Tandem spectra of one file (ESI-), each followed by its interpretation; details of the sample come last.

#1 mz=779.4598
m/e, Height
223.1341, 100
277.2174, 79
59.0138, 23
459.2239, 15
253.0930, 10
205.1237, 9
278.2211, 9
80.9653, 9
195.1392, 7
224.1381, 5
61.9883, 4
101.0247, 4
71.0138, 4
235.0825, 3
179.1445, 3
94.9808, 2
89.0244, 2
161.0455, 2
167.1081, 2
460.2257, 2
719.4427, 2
No confident match or formula. CE 27.5.

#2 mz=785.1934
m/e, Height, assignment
327.0511, 100, C17H11O7-
357.0618, 90, C18H13O8-
785.1928, 78, C37H37O19- precursor
417.0827, 54, C20H17O10-
297.0407, 44, C16H9O6-
285.0405, 34, C15H9O6-
298.0482, 32, C16H10O6-•
149.0245, 23, C8H5O3-
299.0556, 20, 
133.0296, 20, C8H5O2-
725.1724, 18, C35H33O17- (C2H4O2 lost)
96.9602, 16, 
695.1601, 15, 
399.0731, 14, C20H15O9-
339.0497, 14, 
173.0458, 14, C7H9O5-
284.0329, 13, C15H8O6-•
191.0560, 13, C7H11O6-
328.0543, 12, 
579.1357, 12, C26H27O15-
331.0681, 12, C13H15O10-
93.0348, 11, C6H5O-
Ion formula C37H37O19-; adduct and structure open. CE 27.5.

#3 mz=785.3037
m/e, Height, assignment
753.2775, 100, C40H41N4O11- (CH4O lost)
785.3041, 83, C41H45N4O12- precursor
61.9883, 69, 
134.0614, 36, C8H8NO-
96.9603, 35, 
59.0139, 29, C2H3O2-
71.0138, 29, C3H3O2-
754.2829, 25, 
85.0296, 14, C4H5O2-
340.1458, 13, C22H18N3O-
101.0245, 12, C4H5O3-
89.0247, 10, C3H5O3-
213.1034, 10, C13H13N2O-
398.1524, 10, C24H20N3O3-
113.0246, 9, C5H5O3-
384.1345, 8, 
73.0294, 7, C3H5O2-
316.1453, 7, C20H18N3O-
106.0661, 7, C7H8N-
267.1139, 7, C16H15N2O2-
152.0715, 6, C8H10NO2-
190.0512, 6, C10H8NO3-
Ion formula C41H45N4O12-; adduct and structure open. CE 27.5.

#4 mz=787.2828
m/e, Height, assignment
367.1035, 100, C17H19O9-
205.0508, 70, C11H9O4-
190.0274, 65, C10H6O4-•
389.1609, 34, C21H25O7-
175.0038, 28, 
787.2738, 22, 
61.9884, 19, 
149.0245, 17, C8H5O3-
175.0399, 17, C10H7O3-
190.0634, 17, C11H10O3-•
223.0614, 16, C11H11O5-
205.0867, 15, C12H13O3-
164.0481, 15, C9H8O3-•
80.9653, 14, 
191.0715, 12, C11H11O3-
96.9602, 11, 
368.1067, 11, 
71.0139, 8, C3H3O2-
180.0432, 8, 
163.0403, 8, C9H7O3-
208.0742, 8, 
193.0506, 8, C10H9O4-
Ion formula C39H47O17-; adduct and structure open. Class: Lignan glycosides. CE 27.5.

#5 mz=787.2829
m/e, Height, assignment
367.1035, 100, C17H19O9-
190.0273, 63, C10H6O4-•
205.0507, 62, C11H9O4-
389.1610, 35, C21H25O7-
80.9652, 26, 
175.0039, 24, 
175.0401, 18, C10H7O3-
61.9883, 18, 
190.0636, 17, C11H10O3-•
149.0245, 17, C8H5O3-
223.0616, 16, C11H11O5-
164.0482, 12, C9H8O3-•
205.0863, 12, 
96.9603, 11, 
191.0715, 11, C11H11O3-
368.1066, 10, 
225.0077, 9, 
163.0403, 8, C9H7O3-
180.0433, 8, 
193.0510, 7, C10H9O4-
137.0249, 7, C7H5O3-
208.0745, 7, 
Ion formula C39H47O17-; adduct and structure open. Class: Lignan glycosides. CE 27.5.

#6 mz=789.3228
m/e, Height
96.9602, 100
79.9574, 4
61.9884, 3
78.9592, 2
Unassigned. CE 27.5.

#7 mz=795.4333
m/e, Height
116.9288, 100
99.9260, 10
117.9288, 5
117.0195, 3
No annotation. CE 27.5.

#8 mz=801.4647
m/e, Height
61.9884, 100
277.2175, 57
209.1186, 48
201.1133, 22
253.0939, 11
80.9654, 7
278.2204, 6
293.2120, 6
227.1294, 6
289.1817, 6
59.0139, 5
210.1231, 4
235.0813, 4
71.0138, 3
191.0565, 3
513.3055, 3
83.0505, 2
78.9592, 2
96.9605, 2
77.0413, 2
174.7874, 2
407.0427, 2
Not annotated. CE 27.5.

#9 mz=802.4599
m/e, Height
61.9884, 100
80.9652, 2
No annotation. CE 27.5.

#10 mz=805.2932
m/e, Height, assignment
165.0195, 100, C8H5O4-
195.0664, 76, C10H11O4-
225.0770, 66, C11H13O5-
180.0430, 58, C9H8O4-•
417.1557, 48, C22H25O8-
595.2190, 45, C32H35O11-
181.0508, 34, C9H9O4-
166.0273, 30, C8H6O4-•
137.0246, 29, C7H5O3-
179.0352, 23, C9H7O4-
643.2402, 21, C33H39O13-
61.9884, 14, 
210.0535, 11, C10H10O5-•
151.0040, 11, 
191.0565, 8, C7H11O6-
596.2216, 7, 
85.0296, 7, C4H5O2-
205.0505, 6, C11H9O4-
96.9603, 6, 
109.0297, 6, C6H5O2-
59.0139, 5, C2H3O2-
151.0405, 5, C8H7O3-
Ion formula C39H49O18-; adduct and structure open. Class: Lignan glycosides. CE 27.5.

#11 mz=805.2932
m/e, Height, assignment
225.0770, 100, C11H13O5-
165.0195, 99, C8H5O4-
195.0664, 80, C10H11O4-
180.0430, 61, C9H8O4-•
61.9884, 33, 
137.0246, 24, C7H5O3-
417.1559, 22, C22H25O8-
181.0507, 19, C9H9O4-
166.0273, 18, C8H6O4-•
179.0350, 17, C9H7O4-
210.0535, 14, C10H10O5-•
643.2391, 12, C33H39O13-
191.0561, 9, C7H11O6-
85.0296, 7, C4H5O2-
595.2184, 7, C32H35O11-
96.9603, 7, 
151.0039, 7, 
59.0138, 6, C2H3O2-
226.0803, 6, 
93.0347, 5, C6H5O-
71.0139, 5, C3H3O2-
116.9287, 5, 
Ion formula C39H49O18-; adduct and structure open. Class: Lignan glycosides. CE 27.5.

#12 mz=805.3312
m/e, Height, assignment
625.2667, 100, 
152.0718, 96, C8H10NO2-
122.0613, 81, C7H8NO-
643.2778, 74, 
611.2518, 36, 
61.9884, 25, 
96.9603, 21, 
626.2701, 20, 
644.2798, 18, 
59.0138, 15, C2H3O2-
279.1136, 15, C17H15N2O2-
71.0139, 13, C3H3O2-
520.2081, 13, C25H32N2O10-•
402.1829, 11, C24H24N3O3-
107.0379, 10, C6H5NO-•
134.0612, 10, C8H8NO-
525.2487, 10, C28H35N3O7-•
567.2621, 10, 
163.0764, 9, C10H11O2-
685.2864, 8, 
237.1025, 8, 
593.2387, 8, 
Ion formula C41H49N4O13-; adduct and structure open. Class: Tetrapyrroles and derivatives. CE 27.5.

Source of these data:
Source given for the study: Phyllostachys edulis
Acquired on: Q Exactive
Project: Reference metabolome of Phyllostachys edulis, several tissues, redundant spectra removed
